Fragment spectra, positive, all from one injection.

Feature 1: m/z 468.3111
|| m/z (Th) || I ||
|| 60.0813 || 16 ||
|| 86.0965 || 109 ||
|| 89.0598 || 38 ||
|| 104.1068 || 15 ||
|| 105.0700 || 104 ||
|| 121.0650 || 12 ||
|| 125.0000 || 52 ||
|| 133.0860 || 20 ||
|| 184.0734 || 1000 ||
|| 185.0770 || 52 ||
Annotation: Best formula C29H41NO4 as [M+H]+; not identified further. It comes off at 271 s.
Fragment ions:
- 184.0734: C9H12O4+•
- 105.0700: C8H9+
- 86.0965: C5H12N+

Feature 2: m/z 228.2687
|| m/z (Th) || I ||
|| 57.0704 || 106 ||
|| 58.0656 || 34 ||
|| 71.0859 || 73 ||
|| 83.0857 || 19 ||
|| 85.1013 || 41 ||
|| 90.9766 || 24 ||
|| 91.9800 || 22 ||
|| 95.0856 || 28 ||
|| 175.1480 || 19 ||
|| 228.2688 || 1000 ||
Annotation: Composition C15H34N+; not identified further. It comes off at 281 s.
Fragment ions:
- 228.2688: C15H34N+ precursor
- 85.1013: C6H13+
- 83.0857: C6H11+
- 71.0859: C5H11+
- 57.0704: C4H9+

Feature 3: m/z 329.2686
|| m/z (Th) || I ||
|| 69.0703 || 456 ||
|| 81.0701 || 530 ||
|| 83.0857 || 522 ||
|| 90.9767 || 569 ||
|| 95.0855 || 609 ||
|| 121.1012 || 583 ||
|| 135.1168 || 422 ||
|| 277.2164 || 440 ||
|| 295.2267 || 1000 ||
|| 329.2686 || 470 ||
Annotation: Composition C19H37O4+; not identified further. Class: Glycerolipids. It comes off at 293 s.
Fragment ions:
- 329.2686: C19H37O4+ precursor
- 295.2267: C18H31O3+
- 277.2164: C18H29O2+
- 135.1168: C10H15+
- 121.1012: C9H13+
- 95.0855: C7H11+
- 83.0857: C6H11+
- 81.0701: C6H9+
- 69.0703: C5H9+

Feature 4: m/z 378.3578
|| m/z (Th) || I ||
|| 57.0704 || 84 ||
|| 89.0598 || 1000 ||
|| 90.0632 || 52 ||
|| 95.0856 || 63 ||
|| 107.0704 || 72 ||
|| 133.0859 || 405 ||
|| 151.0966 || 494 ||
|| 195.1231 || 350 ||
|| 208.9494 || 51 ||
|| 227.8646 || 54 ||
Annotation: Likely formula C21H44O4 ([M+NH4]+, ion C21H48NO4+). Class: Organooxygen compounds. It comes off at 367 s.
Structure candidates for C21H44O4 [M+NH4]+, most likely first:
- 2-[2-(2-pentadecoxyethoxy)ethoxy]ethanol, CCCCCCCCCCCCCCCOCCOCCOCCO 0.48
- not listed 0.52
Fragment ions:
- 151.0966: C6H15O4+
- 107.0704: C4H11O3+
- 95.0856: C7H11+
- 57.0704: C4H9+

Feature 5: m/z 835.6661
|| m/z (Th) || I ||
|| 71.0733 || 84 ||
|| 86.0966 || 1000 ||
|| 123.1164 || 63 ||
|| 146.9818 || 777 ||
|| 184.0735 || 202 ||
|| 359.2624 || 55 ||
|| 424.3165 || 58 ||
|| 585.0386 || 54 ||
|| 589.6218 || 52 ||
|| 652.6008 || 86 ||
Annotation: Likely formula C47H93N2O6P ([M+Na]+, ion C47H93N2NaO6P+). Class: Sphingolipids. It comes off at 369 s.
Fragment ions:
- 652.6008: C42H79NNaO2+
- 146.9818: C2H5NaO4P+
- 123.1164: C9H15+
- 86.0966: C5H12N+

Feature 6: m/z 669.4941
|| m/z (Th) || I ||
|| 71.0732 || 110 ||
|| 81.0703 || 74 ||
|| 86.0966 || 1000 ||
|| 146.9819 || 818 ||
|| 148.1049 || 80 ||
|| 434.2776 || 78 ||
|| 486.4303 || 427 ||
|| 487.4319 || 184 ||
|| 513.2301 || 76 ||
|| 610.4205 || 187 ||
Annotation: Likely formula C35H71N2O6P ([M+Na]+, ion C35H71N2NaO6P+). Class: Sphingolipids. It comes off at 397 s.
Fragment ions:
- 610.4205: C32H62NNaO6P+
- 486.4303: C32H56NO2+
- 146.9819: C2H5NaO4P+
- 86.0966: C5H12N+
- 81.0703: C6H9+

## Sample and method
Organism or sample type: Homo sapiens
Acquired on: Q Exactive
Material: human milk
Accession: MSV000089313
